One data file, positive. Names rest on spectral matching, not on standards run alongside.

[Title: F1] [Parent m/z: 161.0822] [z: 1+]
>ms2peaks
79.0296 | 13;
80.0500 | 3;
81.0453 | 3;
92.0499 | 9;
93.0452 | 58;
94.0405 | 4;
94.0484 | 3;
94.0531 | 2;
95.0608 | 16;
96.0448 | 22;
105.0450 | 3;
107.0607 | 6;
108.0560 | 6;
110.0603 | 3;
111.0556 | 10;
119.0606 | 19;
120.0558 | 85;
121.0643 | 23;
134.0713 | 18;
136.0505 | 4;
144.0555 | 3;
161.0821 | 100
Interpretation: Ion formula C8H9N4+; adduct and structure open. Elutes at 3 s.
Peaks: 161.0821 precursor; 134.0713 C7H8N3+ (loss of HCN); 121.0643 C6H7N3+•; 120.0558 C6H6N3+ (loss of C2H3N); 119.0606 C7H7N2+ (loss of CH2N2); 108.0560 C5H6N3+ (loss of C3H3N); 107.0607 C6H7N2+ (loss of C2H2N2); 95.0608 C5H7N2+ (loss of C3H2N2); 94.0405 C4H4N3+ (loss of C4H5N); 93.0452 C5H5N2+ (loss of C3H4N2); 92.0499 C6H6N+ (loss of C2H3N3); 79.0296 C4H3N2+ (loss of C4H6N2)

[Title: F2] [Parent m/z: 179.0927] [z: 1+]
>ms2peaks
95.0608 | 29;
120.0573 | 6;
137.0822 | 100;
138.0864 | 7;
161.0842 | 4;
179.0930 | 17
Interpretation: Ion formula C8H11N4O+; adduct and structure open. Elutes at 8 s.
Peaks: 179.0930 precursor; 137.0822 C6H9N4+ (loss of C2H2O); 95.0608 C5H7N2+ (loss of C3H4N2O)

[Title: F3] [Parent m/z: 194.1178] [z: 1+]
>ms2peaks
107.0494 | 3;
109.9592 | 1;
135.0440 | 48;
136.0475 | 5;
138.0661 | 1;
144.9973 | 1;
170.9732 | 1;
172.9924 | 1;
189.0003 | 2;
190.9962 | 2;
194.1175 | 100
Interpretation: Ion formula C11H16NO2+; adduct and structure open. Elutes at 20 s.
Peaks: 194.1175 precursor; 135.0440 C8H7O2+ (loss of C3H9N); 107.0494 C7H7O+ (loss of C4H9NO)

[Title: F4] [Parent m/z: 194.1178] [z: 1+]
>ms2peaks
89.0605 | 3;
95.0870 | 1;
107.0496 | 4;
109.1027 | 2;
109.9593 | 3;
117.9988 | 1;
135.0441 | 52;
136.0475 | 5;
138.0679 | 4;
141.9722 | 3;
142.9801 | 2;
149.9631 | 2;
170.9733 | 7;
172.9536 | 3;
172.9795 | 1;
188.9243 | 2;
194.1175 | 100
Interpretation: Ion formula C11H16NO2+; adduct and structure open. Elutes at 64 s.
Peaks: 194.1175 precursor; 135.0441 C8H7O2+ (loss of C3H9N); 107.0496 C7H7O+ (loss of C4H9NO)

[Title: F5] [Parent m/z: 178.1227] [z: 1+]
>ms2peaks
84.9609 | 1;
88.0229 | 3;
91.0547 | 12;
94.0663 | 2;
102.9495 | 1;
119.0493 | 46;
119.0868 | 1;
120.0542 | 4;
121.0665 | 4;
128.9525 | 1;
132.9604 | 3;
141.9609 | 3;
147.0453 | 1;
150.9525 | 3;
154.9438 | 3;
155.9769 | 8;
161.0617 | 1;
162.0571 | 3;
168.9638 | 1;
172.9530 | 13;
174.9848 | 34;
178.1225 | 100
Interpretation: Ion formula C11H16NO+; adduct and structure open. Elutes at 68 s.
Peaks: 178.1225 precursor; 119.0493 C8H7O+ (loss of C3H9N); 91.0547 C7H7+ (loss of C4H9NO)

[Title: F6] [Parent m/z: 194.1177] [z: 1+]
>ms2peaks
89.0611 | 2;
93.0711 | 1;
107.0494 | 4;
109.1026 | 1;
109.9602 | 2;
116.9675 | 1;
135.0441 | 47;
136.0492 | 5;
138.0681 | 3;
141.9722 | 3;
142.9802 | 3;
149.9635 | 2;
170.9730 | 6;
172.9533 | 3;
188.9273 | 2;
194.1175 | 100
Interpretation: Ion formula C11H16NO2+; adduct and structure open. Elutes at 70 s.
Peaks: 194.1175 precursor; 135.0441 C8H7O2+ (loss of C3H9N); 107.0494 C7H7O+ (loss of C4H9NO)

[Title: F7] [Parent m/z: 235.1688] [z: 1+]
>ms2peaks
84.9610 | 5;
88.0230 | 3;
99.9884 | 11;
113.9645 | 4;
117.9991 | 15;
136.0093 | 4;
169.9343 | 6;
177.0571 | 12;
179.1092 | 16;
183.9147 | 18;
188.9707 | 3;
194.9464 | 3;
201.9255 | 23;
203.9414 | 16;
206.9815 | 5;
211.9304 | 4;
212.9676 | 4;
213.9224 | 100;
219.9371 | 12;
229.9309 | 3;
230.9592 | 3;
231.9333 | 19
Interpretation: Unknown. Elutes at 77 s.

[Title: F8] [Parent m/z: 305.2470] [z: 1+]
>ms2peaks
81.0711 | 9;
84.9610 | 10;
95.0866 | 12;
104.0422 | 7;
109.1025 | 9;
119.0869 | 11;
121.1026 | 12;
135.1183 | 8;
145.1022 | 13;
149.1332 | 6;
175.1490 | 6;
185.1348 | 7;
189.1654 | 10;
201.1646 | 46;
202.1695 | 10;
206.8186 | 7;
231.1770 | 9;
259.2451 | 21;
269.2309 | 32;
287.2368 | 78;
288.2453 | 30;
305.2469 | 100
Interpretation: Ion formula C20H33O2+; adduct and structure open. Elutes at 86 s.
Peaks: 305.2469 precursor; 288.2453 C20H32O+•; 287.2368 C20H31O+ (loss of H2O); 201.1646 C15H21+; 189.1654 C14H21+; 175.1490 C13H19+; 149.1332 C11H17+; 145.1022 C11H13+; 121.1026 C9H13+; 119.0869 C9H11+; 109.1025 C8H13+; 95.0866 C7H11+; 81.0711 C6H9+

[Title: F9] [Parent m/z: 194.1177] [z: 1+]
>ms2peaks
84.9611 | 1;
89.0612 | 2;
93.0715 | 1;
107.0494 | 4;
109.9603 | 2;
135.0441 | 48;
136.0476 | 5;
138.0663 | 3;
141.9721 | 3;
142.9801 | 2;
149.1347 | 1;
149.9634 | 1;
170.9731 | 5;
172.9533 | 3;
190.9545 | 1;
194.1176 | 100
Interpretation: Ion formula C11H16NO2+; adduct and structure open. Elutes at 91 s.
Peaks: 194.1176 precursor; 135.0441 C8H7O2+ (loss of C3H9N); 107.0494 C7H7O+ (loss of C4H9NO)

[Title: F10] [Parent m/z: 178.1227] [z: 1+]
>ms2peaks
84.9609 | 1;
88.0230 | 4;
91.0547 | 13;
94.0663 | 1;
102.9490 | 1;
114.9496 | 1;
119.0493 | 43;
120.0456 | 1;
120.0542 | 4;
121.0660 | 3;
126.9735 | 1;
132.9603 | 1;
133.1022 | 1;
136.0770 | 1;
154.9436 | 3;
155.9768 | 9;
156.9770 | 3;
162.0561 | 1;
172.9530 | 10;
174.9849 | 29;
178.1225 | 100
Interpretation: Ion formula C11H16NO+; adduct and structure open. Elutes at 95 s.
Peaks: 178.1225 precursor; 121.0660 C8H9O+ (loss of C3H7N); 119.0493 C8H7O+ (loss of C3H9N); 91.0547 C7H7+ (loss of C4H9NO)

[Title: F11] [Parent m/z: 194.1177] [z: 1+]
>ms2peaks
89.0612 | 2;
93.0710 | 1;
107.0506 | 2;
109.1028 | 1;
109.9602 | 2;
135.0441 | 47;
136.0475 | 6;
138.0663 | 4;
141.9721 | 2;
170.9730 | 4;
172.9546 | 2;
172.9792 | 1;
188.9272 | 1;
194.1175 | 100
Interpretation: Ion formula C11H16NO2+; adduct and structure open. Elutes at 96 s.
Peaks: 194.1175 precursor; 135.0441 C8H7O2+ (loss of C3H9N)

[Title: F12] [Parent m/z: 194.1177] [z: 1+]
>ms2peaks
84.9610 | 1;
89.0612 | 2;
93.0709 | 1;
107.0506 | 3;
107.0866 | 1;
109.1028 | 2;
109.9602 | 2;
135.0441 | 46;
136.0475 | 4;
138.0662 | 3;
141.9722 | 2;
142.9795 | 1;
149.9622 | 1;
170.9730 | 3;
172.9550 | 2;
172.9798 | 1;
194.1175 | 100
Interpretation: Ion formula C11H16NO2+; adduct and structure open. Elutes at 101 s.
Peaks: 194.1175 precursor; 135.0441 C8H7O2+ (loss of C3H9N)

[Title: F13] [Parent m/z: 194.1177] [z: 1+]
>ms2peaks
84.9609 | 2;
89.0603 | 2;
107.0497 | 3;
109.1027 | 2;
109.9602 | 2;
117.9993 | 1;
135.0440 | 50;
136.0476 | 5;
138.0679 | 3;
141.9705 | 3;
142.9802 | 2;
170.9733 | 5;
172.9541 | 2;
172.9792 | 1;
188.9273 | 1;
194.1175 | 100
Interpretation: Ion formula C11H16NO2+; adduct and structure open. Elutes at 107 s.
Peaks: 194.1175 precursor; 135.0440 C8H7O2+ (loss of C3H9N); 107.0497 C7H7O+ (loss of C4H9NO)

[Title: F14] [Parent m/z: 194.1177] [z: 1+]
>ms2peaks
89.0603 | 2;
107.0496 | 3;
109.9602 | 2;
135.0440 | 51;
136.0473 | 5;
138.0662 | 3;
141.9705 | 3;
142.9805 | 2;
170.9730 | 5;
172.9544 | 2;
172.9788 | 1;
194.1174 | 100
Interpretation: Ion formula C11H16NO2+; adduct and structure open. Elutes at 112 s.
Peaks: 194.1174 precursor; 135.0440 C8H7O2+ (loss of C3H9N); 107.0496 C7H7O+ (loss of C4H9NO)

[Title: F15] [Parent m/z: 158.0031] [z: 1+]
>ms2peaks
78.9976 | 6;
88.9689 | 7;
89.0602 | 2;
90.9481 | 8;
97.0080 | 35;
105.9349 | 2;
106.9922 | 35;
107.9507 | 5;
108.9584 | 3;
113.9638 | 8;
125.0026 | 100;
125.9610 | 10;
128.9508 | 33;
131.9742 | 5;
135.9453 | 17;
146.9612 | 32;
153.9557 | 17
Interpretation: Unassigned. Elutes at 117 s.

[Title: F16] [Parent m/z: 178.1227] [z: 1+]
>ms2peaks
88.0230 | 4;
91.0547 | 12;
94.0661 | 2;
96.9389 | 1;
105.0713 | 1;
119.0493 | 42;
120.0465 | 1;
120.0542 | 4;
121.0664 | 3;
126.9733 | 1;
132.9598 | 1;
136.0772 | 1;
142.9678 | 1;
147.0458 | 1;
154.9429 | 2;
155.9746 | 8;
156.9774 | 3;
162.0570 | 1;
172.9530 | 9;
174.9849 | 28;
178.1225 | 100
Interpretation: Ion formula C11H16NO+; adduct and structure open. Elutes at 122 s.
Peaks: 178.1225 precursor; 119.0493 C8H7O+ (loss of C3H9N); 94.0661 C6H8N+ (loss of C5H8O); 91.0547 C7H7+ (loss of C4H9NO)

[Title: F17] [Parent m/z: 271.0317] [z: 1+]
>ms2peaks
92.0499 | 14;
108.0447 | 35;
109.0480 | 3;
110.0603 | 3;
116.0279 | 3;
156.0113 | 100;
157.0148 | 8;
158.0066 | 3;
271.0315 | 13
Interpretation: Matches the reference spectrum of sulfamethizole. Formula C9H10N4O2S2, ion [M+H]+, structure Cc1nnc(NS(=O)(=O)c2ccc(N)cc2)s1. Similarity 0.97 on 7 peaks. Elutes at 131 s.
Peaks: 271.0315 precursor; 156.0113 C6H6NO2S+ (*S(=O)(=O)c1ccc(N)cc1); 116.0279 C3H6N3S+; 108.0447 C6H6NO+; 92.0499 C6H6N+ (*c1ccc(N)cc1)

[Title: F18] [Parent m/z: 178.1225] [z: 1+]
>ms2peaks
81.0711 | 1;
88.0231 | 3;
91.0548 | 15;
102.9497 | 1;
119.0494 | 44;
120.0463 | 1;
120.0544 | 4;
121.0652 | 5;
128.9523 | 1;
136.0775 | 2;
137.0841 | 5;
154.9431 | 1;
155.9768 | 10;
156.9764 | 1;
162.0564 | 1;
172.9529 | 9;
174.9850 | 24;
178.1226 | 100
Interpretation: Ion formula C11H16NO+; adduct and structure open. Elutes at 133 s.
Peaks: 178.1226 precursor; 137.0841 C8H11NO+•; 121.0652 C8H9O+ (loss of C3H7N); 119.0494 C8H7O+ (loss of C3H9N); 91.0548 C7H7+ (loss of C4H9NO)
Possible structures for C11H16NO [M]+ (probability): trimethyl(phenacyl)azanium, C[N+](C)(C)CC(=O)c1ccccc1, p=15%; [(E)-2-(4-hydroxyphenyl)ethenyl]-trimethylazanium, C[N+](C)(C)C=Cc1ccc(O)cc1, p=5%; trimethyl-(4-methylbenzoyl)azanium, Cc1ccc(C(=O)[N+](C)(C)C)cc1, p=3%; something else, p=77%

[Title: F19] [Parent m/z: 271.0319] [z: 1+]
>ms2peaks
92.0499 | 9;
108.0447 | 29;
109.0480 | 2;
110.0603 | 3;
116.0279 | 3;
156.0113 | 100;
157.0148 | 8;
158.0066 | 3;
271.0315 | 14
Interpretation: sulfamethizole, C9H10N4O2S2, [M+H]+, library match (level 2). SMILES Cc1nnc(NS(=O)(=O)c2ccc(N)cc2)s1 Stereochemistry is not determined. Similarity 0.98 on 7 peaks. Elutes at 136 s.
Peaks: 271.0315 precursor; 156.0113 C6H6NO2S+ (*S(=O)(=O)c1ccc(N)cc1); 116.0279 C3H6N3S+; 108.0447 C6H6NO+; 92.0499 C6H6N+ (*c1ccc(N)cc1)

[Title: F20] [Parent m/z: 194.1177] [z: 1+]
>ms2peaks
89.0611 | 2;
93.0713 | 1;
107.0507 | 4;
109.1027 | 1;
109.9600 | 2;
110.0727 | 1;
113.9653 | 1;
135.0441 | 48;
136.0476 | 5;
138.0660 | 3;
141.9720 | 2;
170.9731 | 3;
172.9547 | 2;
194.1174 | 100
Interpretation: Ion formula C11H16NO2+; adduct and structure open. Elutes at 139 s.
Peaks: 194.1174 precursor; 135.0441 C8H7O2+ (loss of C3H9N)

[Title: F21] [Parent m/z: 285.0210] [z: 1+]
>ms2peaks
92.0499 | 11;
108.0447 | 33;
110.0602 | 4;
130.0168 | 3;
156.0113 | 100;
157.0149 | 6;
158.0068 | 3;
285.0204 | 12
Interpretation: Sulfachloropyridazine, C10H9ClN4O2S, [M+H]+, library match (level 2). SMILES Nc1ccc(S(=O)(=O)Nc2ccc(Cl)nn2)cc1 Alternative with the same formula: Sulfaclozine (Nc1ccc(S(=O)(=O)Nc2cncc(Cl)n2)cc1). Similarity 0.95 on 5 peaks. Elutes at 147 s.
Peaks: 285.0204 precursor; 156.0113 C6H6NO2S+; 130.0168 C4H5ClN3+; 110.0602 C6H8NO+; 108.0447 C6H6NO+; 92.0499 C6H6N+

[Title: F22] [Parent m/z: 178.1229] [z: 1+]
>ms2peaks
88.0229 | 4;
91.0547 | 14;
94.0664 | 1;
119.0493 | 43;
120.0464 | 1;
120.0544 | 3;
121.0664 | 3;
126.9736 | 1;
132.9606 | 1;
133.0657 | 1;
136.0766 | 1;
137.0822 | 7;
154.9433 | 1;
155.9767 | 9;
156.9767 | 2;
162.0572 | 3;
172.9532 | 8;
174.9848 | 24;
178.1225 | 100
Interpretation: Ion formula C11H16NO+; adduct and structure open. Elutes at 148 s.
Peaks: 178.1225 precursor; 119.0493 C8H7O+ (loss of C3H9N); 91.0547 C7H7+ (loss of C4H9NO)

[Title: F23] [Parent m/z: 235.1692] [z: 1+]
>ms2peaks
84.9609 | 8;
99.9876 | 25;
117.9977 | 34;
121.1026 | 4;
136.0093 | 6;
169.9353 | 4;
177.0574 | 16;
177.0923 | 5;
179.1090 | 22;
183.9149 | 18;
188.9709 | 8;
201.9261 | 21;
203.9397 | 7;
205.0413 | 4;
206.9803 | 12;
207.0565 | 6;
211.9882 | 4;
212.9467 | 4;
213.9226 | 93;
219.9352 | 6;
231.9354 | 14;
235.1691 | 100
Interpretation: No annotation. Elutes at 154 s.

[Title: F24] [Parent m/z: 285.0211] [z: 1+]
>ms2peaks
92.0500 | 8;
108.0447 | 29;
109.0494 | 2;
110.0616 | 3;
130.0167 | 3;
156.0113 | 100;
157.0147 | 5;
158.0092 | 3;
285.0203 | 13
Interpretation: Putatively Sulfachloropyridazine (C10H9ClN4O2S, [M+H]+): Nc1ccc(S(=O)(=O)Nc2ccc(Cl)nn2)cc1 Alternative with the same formula: Sulfaclozine (Nc1ccc(S(=O)(=O)Nc2cncc(Cl)n2)cc1). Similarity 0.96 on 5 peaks. Elutes at 158 s.
Peaks: 285.0203 precursor; 156.0113 C6H6NO2S+; 130.0167 C4H5ClN3+; 108.0447 C6H6NO+; 92.0500 C6H6N+

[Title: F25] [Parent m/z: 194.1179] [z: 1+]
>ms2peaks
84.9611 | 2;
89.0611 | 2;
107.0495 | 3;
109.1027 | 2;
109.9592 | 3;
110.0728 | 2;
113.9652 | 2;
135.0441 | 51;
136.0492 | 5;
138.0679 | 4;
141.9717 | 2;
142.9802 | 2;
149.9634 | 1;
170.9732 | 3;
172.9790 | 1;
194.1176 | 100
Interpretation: Ion formula C11H16NO2+; adduct and structure open. Elutes at 161 s.
Peaks: 194.1176 precursor; 135.0441 C8H7O2+ (loss of C3H9N); 107.0495 C7H7O+ (loss of C4H9NO)

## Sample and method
Mass spectrometer: Q Exactive
Study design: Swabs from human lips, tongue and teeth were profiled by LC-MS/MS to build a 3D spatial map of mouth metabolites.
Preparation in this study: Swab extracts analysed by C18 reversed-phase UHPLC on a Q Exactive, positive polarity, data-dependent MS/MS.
Method: C18 RP-UHPLC, Q Exactive, positive mode
Run type: standard
Dataset: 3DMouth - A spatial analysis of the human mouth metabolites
